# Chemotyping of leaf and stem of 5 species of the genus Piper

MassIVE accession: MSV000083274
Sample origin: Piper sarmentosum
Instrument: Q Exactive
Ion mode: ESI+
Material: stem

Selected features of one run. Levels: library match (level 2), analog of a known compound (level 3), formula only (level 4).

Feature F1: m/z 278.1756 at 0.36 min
233.117=1000 (C14H17O3+ loss of C2H7N); 187.112=291 (C13H15O+ loss of C3H9NO2);
213.923=236; 117.070=142 (C9H9+);
162.063=78; 136.047=74;
135.044=60 (C8H7O2+); 231.932=59;
215.107=53 (C14H15O2+ loss of C2H9NO); 91.055=49 (C7H7+);
161.060=45 (C10H9O2+); 236.939=41;
155.086=40
The ion is C16H24NO3+.

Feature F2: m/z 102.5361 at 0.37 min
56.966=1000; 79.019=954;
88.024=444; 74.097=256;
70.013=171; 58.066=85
No confident match or formula.

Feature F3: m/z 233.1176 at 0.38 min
187.112=1000 (C13H15O+ loss of CH2O2); 117.070=809 (C9H9+);
233.117=453 (C14H17O3+ (precursor)); 91.055=287 (C7H7+ benzyl/tropylium);
155.086=233 (C12H11+ loss of C2H6O3); 215.107=184 (C14H15O2+ loss of H2O);
183.081=105 (C13H11O+ loss of CH6O2); 129.070=89 (C10H9+);
159.081=73 (C11H11O+ loss of C3H6O2); 173.096=53 (C12H13O+ loss of C2H4O2)
Dihydrokavain, C14H16O3, [M+H]+, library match (level 2). SMILES COC1=CC(=O)OC(CCc2ccccc2)C1 Regioisomers cannot be ruled out by MS2. Compound class: Phenylpropanoids and polyketides / Kavalactones. Co-elutes with F1, which gives this ion as a fragment: possibly formed in the source.

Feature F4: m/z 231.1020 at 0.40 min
115.055=1000 (C9H7+); 185.096=609 (C13H13O+ loss of CH2O2);
153.070=354 (C12H9+ loss of C2H6O3); 181.065=294 (C13H9O+ loss of CH6O2);
155.086=265 (C12H11+ loss of C2H4O3); 231.102=255 (C14H15O3+ (precursor));
213.091=196 (C14H13O2+ loss of H2O); 129.070=177 (C10H9+);
199.076=176 (C13H11O2+ loss of CH4O); 171.081=124 (C12H11O+ loss of C2H4O2);
91.055=83 (C7H7+ benzyl/tropylium); 157.065=65 (C11H9O+ loss of C3H6O2);
170.073=57; 143.086=55 (C11H11+ loss of C3H4O3)
[M+H]+, C14H14O3, COC1=CC(=O)OC(C=Cc2ccccc2)C1, Kawain [level 2]. Compound class: Phenylpropanoids and polyketides > Kavalactones.

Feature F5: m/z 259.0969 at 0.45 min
259.097=1000 (C15H15O4+ (precursor)); 231.102=305 (C14H15O3+ loss of CO);
161.060=198 (C10H9O2+ loss of C5H6O2); 199.076=67 (C13H11O2+ loss of C2H4O2);
217.960=54; 216.077=46;
209.060=45 (C14H9O2+ loss of CH6O2); 171.080=32 (C12H11O+ loss of C3H4O3);
123.044=27 (C7H7O2+); 203.107=27 (C13H15O2+ loss of C2O2);
227.070=25 (C14H11O3+ loss of CH4O); 194.943=23;
198.067=21
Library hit: Yangonin; C15H14O4; [M+H]+; COc1ccc(C=Cc2cc(OC)cc(=O)o2)cc1. Compound class: Phenylpropanoids and polyketides / Kavalactones.

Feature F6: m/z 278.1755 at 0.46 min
233.117=1000 (C14H17O3+ loss of C2H7N); 187.112=276 (C13H15O+ loss of C3H9NO2);
213.923=236; 117.070=148 (C9H9+);
162.064=89; 135.044=79 (C8H7O2+);
136.047=70; 231.934=62;
215.106=55; 236.939=50;
161.060=44 (C10H9O2+)
The ion is C16H24NO3+.

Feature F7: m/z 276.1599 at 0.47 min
231.102=1000 (C14H15O3+ loss of C2H7N); 115.055=865 (C9H7+);
185.096=521 (C13H13O+ loss of C3H9NO2); 213.091=290 (C14H13O2+ loss of C2H9NO);
252.872=270; 160.048=196;
199.075=173 (C13H11O2+ loss of C3H11NO); 159.044=169 (C10H7O2+);
155.086=157 (C12H11+); 226.893=135;
171.081=111 (C12H11O+); 181.065=107 (C13H9O+ loss of C3H13NO2);
113.964=102; 208.884=98
The ion is C16H22NO3+.

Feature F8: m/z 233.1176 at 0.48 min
187.112=1000 (C13H15O+ loss of CH2O2); 117.070=800 (C9H9+);
233.118=409 (C14H17O3+ (precursor)); 91.055=282 (C7H7+ benzyl/tropylium);
155.086=239 (C12H11+ loss of C2H6O3); 215.107=185 (C14H15O2+ loss of H2O);
183.081=109 (C13H11O+ loss of CH6O2); 129.070=83 (C10H9+);
159.081=78 (C11H11O+ loss of C3H6O2); 115.055=43 (C9H7+);
173.096=41 (C12H13O+ loss of C2H4O2)
C14H16O3, seen as [M+H]+. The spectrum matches Dihydrokavain, COC1=CC(=O)OC(CCc2ccccc2)C1 (MSI level 2). Belongs to Phenylpropanoids and polyketides / Kavalactones. Possibly an in-source product of F6.

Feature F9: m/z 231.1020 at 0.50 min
115.055=1000 (C9H7+); 185.096=625 (C13H13O+ loss of CH2O2);
153.070=330 (C12H9+ loss of C2H6O3); 181.065=295 (C13H9O+ loss of CH6O2);
231.102=272 (C14H15O3+ (precursor)); 155.086=253 (C12H11+ loss of C2H4O3);
213.091=211 (C14H13O2+ loss of H2O); 199.076=170 (C13H11O2+ loss of CH4O);
129.070=155 (C10H9+); 171.081=129 (C12H11O+ loss of C2H4O2);
91.055=89 (C7H7+ benzyl/tropylium); 157.065=65 (C11H9O+ loss of C3H6O2);
170.073=55; 143.086=47 (C11H11+ loss of C3H4O3)
C14H14O3, seen as [M+H]+. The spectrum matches Kawain, COC1=CC(=O)OC(C=Cc2ccccc2)C1 (MSI level 2). (Kavalactones) May be an in-source fragment of F5.

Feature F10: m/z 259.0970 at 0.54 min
259.097=1000 (C15H15O4+ (precursor)); 231.102=299 (C14H15O3+ loss of CO);
161.060=181 (C10H9O2+ loss of C5H6O2); 199.076=66 (C13H11O2+ loss of C2H4O2);
217.960=55; 216.078=51 (C13H12O3+•);
209.060=44 (C14H9O2+ loss of CH6O2); 203.107=30 (C13H15O2+ loss of C2O2);
171.081=29 (C12H11O+ loss of C3H4O3); 194.944=22;
227.071=21 (C14H11O3+ loss of CH4O)
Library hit: Yangonin; C15H14O4; [M+H]+; c1(C=Cc2ccc(OC)cc2)cc(OC)cc(=O)o1. Class: Kavalactones.

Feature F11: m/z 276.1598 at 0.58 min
231.102=1000 (C14H15O3+ loss of C2H7N); 115.055=985 (C9H7+);
185.096=669 (C13H13O+ loss of C3H9NO2); 213.092=288 (C14H13O2+ loss of C2H9NO);
160.047=286; 252.871=276;
199.075=212 (C13H11O2+ loss of C3H11NO); 181.065=196 (C13H9O+ loss of C3H13NO2);
208.883=177; 226.893=165;
155.086=153 (C12H11+); 113.096=141 (C7H13O+);
189.091=135 (C12H13O2+ loss of C4H9NO); 153.070=121
The ion is C16H22NO3+.

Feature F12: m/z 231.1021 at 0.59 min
115.055=1000 (C9H7+); 185.096=620 (C13H13O+ loss of CH2O2);
153.070=349 (C12H9+ loss of C2H6O3); 181.065=308 (C13H9O+ loss of CH6O2);
155.086=257 (C12H11+ loss of C2H4O3); 231.102=254 (C14H15O3+ (precursor));
213.091=194 (C14H13O2+ loss of H2O); 129.070=172 (C10H9+);
199.076=169 (C13H11O2+ loss of CH4O); 171.081=146 (C12H11O+ loss of C2H4O2);
91.055=76 (C7H7+ benzyl/tropylium); 157.065=65 (C11H9O+ loss of C3H6O2);
170.073=61; 143.086=51 (C11H11+ loss of C3H4O3)
Level 2: Kawain | C14H14O3 | [M+H]+ | COC1=CC(=O)OC(C=Cc2ccccc2)C1. Belongs to Phenylpropanoids and polyketides > Kavalactones. Possibly an in-source product of F10.

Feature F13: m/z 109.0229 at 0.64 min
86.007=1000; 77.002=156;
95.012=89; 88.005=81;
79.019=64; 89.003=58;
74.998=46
Not annotated.

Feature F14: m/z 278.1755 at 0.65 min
233.117=1000 (C14H17O3+ loss of C2H7N); 187.112=336 (C13H15O+ loss of C3H9NO2);
213.923=272; 117.070=172 (C9H9+);
162.063=87; 231.933=79;
135.044=69 (C8H7O2+); 136.048=67;
236.940=65; 215.107=59 (C14H15O2+ loss of C2H9NO);
161.060=41 (C10H9O2+); 91.055=40 (C7H7+)
The ion is C16H24NO3+.

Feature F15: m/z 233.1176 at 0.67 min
187.112=1000 (C13H15O+ loss of CH2O2); 117.070=834 (C9H9+);
233.118=410 (C14H17O3+ (precursor)); 91.055=269 (C7H7+ benzyl/tropylium);
155.086=233 (C12H11+ loss of C2H6O3); 215.107=187 (C14H15O2+ loss of H2O);
183.081=128 (C13H11O+ loss of CH6O2); 129.070=85 (C10H9+);
159.081=84 (C11H11O+ loss of C3H6O2); 201.092=52 (C13H13O2+ loss of CH4O);
173.096=43 (C12H13O+ loss of C2H4O2); 115.055=43 (C9H7+)
C14H16O3, seen as [M+H]+. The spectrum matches Dihydrokavain, COC1=CC(=O)OC(CCc2ccccc2)C1 (MSI level 2). Compound class: Kavalactones. Possibly an in-source product of F14.

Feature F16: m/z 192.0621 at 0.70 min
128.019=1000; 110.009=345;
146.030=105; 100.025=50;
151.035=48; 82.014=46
No annotation.

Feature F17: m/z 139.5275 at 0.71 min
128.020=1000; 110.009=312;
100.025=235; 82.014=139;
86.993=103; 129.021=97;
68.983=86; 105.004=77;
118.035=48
No annotation.

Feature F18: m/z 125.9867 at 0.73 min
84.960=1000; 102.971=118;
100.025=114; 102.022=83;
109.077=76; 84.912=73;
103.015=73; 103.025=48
Unknown.

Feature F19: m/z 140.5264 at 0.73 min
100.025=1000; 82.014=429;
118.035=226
Unassigned.

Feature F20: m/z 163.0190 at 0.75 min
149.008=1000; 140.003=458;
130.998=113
Unknown.

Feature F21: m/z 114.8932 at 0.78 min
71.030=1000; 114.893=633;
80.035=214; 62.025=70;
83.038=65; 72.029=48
Unknown.

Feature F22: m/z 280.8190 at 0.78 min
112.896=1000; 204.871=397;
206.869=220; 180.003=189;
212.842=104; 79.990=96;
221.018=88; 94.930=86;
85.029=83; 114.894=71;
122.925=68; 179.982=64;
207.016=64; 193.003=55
Unknown.

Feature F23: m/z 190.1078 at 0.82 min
190.108=1000 (C8H16NO4+ (precursor)); 60.082=323 (C3H10N+);
85.029=140 (C4H5O2+); 131.034=124 (C5H7O4+ loss of C3H9N);
114.055=14 (C5H8NO2+ loss of C3H8O2); 103.040=14 (C4H7O3+ loss of C4H9NO)
The ion is C8H16NO4+.

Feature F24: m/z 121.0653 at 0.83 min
121.065=1000 (C8H9O+ (precursor)); 93.071=317 (C7H9+ loss of CO);
103.055=230 (C8H7+ loss of H2O); 91.055=167 (C7H7+ loss of CH2O);
95.050=66 (C6H7O+ loss of C2H2); 105.045=22;
77.039=21 (C6H5+ loss of C2H4O)
The ion is C8H9O+.

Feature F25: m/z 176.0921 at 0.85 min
130.087=1000 (C6H12NO2+ loss of CH2O2); 176.092=877 (C7H14NO4+ (precursor));
158.081=223 (C7H12NO3+ loss of H2O); 70.066=114 (C4H8N+);
88.076=71 (C4H10NO+ loss of C3H4O3); 134.081=61 (C5H12NO3+ loss of C2H2O);
71.050=52 (C4H7O+); 131.034=48 (C5H7O4+ loss of C2H7N);
85.029=44 (C4H5O2+ loss of C3H9NO2); 84.081=44 (C5H10N+ loss of C2H4O4)
C7H14NO4+; most likely C7H13NO4 as [M+H]+. No structure assigned.
Ranked candidates for C7H13NO4 [M+H]+: 5-acetamido-2-hydroxypentanoic acid, CC(=O)NCCCC(O)C(=O)O (0.11) | 2-acetamido-5-hydroxypentanoic acid, CC(=O)NC(CCCO)C(=O)O (in silico) (0.07) | not listed (0.82)

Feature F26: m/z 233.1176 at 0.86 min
187.112=1000 (C13H15O+ loss of CH2O2); 117.070=816 (C9H9+);
233.117=437 (C14H17O3+ (precursor)); 91.055=268 (C7H7+ benzyl/tropylium);
155.086=237 (C12H11+ loss of C2H6O3); 215.107=190 (C14H15O2+ loss of H2O);
183.081=102 (C13H11O+ loss of CH6O2); 159.081=83 (C11H11O+ loss of C3H6O2);
129.070=78 (C10H9+); 201.091=49 (C13H13O2+ loss of CH4O)
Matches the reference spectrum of Dihydrokavain. Formula C14H16O3, ion [M+H]+, structure COC1=CC(=O)OC(CCc2ccccc2)C1. (Phenylpropanoids and polyketides > Kavalactones)

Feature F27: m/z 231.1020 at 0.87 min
115.055=1000 (C9H7+); 185.096=597 (C13H13O+ loss of CH2O2);
153.070=304 (C12H9+ loss of C2H6O3); 181.065=303 (C13H9O+ loss of CH6O2);
231.102=276 (C14H15O3+ (precursor)); 155.086=263 (C12H11+ loss of C2H4O3);
213.091=192 (C14H13O2+ loss of H2O); 199.076=166 (C13H11O2+ loss of CH4O);
129.070=161 (C10H9+); 171.081=129 (C12H11O+ loss of C2H4O2);
91.055=95 (C7H7+ benzyl/tropylium); 156.041=94;
157.065=66 (C11H9O+ loss of C3H6O2); 170.073=53
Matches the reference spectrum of Kawain. Formula C14H14O3, ion [M+H]+, structure O(C)C1=CC(=O)OC(C=Cc2ccccc2)C1. (Phenylpropanoids and polyketides / Kavalactones)

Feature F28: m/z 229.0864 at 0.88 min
229.086=1000 (C14H13O3+ (precursor)); 201.091=181 (C13H13O2+ loss of CO);
131.049=99 (C9H7O+ loss of C5H6O2); 186.068=29 (C12H10O2+•);
141.070=26 (C11H9+ loss of C3H4O3); 169.065=24 (C12H9O+ loss of C2H4O2);
142.086=21; 197.060=18 (C13H9O2+ loss of CH4O);
183.080=18 (C13H11O+ loss of CH2O2); 97.992=15;
211.076=12 (C14H11O2+ loss of H2O); 179.049=12 (C13H7O+ loss of CH6O2);
168.057=8; 115.965=7
Putatively Desmethoxyyangonin (C14H12O3, [M+H]+): COc1cc(C=Cc2ccccc2)oc(=O)c1. Class: Kavalactones.

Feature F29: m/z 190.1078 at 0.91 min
190.108=1000 (C8H16NO4+ (precursor)); 60.082=299 (C3H10N+);
85.029=116 (C4H5O2+); 131.034=115 (C5H7O4+ loss of C3H9N);
103.039=14 (C4H7O3+ loss of C4H9NO)
The ion is C8H16NO4+.

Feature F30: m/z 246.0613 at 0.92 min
174.040=1000 (C6H8NO5+ loss of C3H4O2); 199.989=162;
181.978=155; 246.061=123 (C9H12NO7+ (precursor));
73.029=94 (C3H5O2+); 228.050=93 (C9H10NO6+ loss of H2O);
128.035=88 (C5H6NO3+); 138.055=62 (C7H8NO2+);
55.019=55 (C3H3O+); 144.029=46 (C5H6NO4+);
85.029=45 (C4H5O2+)
The ion is C9H12NO7+.

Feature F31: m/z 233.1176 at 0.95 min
187.112=1000 (C13H15O+ loss of CH2O2); 117.070=784 (C9H9+);
233.117=431 (C14H17O3+ (precursor)); 91.055=272 (C7H7+ benzyl/tropylium);
155.086=237 (C12H11+ loss of C2H6O3); 215.107=189 (C14H15O2+ loss of H2O);
183.081=97 (C13H11O+ loss of CH6O2); 159.081=88 (C11H11O+ loss of C3H6O2);
129.070=75 (C10H9+); 201.091=54 (C13H13O2+ loss of CH4O);
173.096=41 (C12H13O+ loss of C2H4O2)
Dihydrokavain, C14H16O3, [M+H]+, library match (level 2). SMILES COC1=CC(=O)OC(CCc2ccccc2)C1. Compound class: Phenylpropanoids and polyketides > Kavalactones.

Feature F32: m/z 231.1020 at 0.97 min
115.055=1000 (C9H7+); 185.096=627 (C13H13O+ loss of CH2O2);
153.070=318 (C12H9+ loss of C2H6O3); 181.065=317 (C13H9O+ loss of CH6O2);
155.086=285 (C12H11+ loss of C2H4O3); 231.102=253 (C14H15O3+ (precursor));
213.091=197 (C14H13O2+ loss of H2O); 129.070=171 (C10H9+);
199.076=161 (C13H11O2+ loss of CH4O); 171.081=140 (C12H11O+ loss of C2H4O2);
91.055=88 (C7H7+ benzyl/tropylium); 157.065=79 (C11H9O+ loss of C3H6O2);
170.073=62; 143.086=51 (C11H11+ loss of C3H4O3)
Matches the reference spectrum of Kawain. Formula C14H14O3, ion [M+H]+, structure COC1=CC(=O)OC(C=Cc2ccccc2)C1. Class: Phenylpropanoids and polyketides > Kavalactones.

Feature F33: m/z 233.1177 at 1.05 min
187.112=1000 (C13H15O+ loss of CH2O2); 117.070=765 (C9H9+);
233.117=429 (C14H17O3+ (precursor)); 155.086=246 (C12H11+ loss of C2H6O3);
91.055=244 (C7H7+ benzyl/tropylium); 215.107=200 (C14H15O2+ loss of H2O);
183.081=111 (C13H11O+ loss of CH6O2); 129.070=82 (C10H9+);
159.081=80 (C11H11O+ loss of C3H6O2); 201.091=50 (C13H13O2+ loss of CH4O);
105.070=44 (C8H9+ (*CCc1ccccc1))
[M+H]+ of Dihydrokavain (C14H16O3); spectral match. COC1=CC(=O)OC(CCc2ccccc2)C1 A positional isomer or stereoisomer could give the same spectrum. Belongs to Phenylpropanoids and polyketides > Kavalactones.
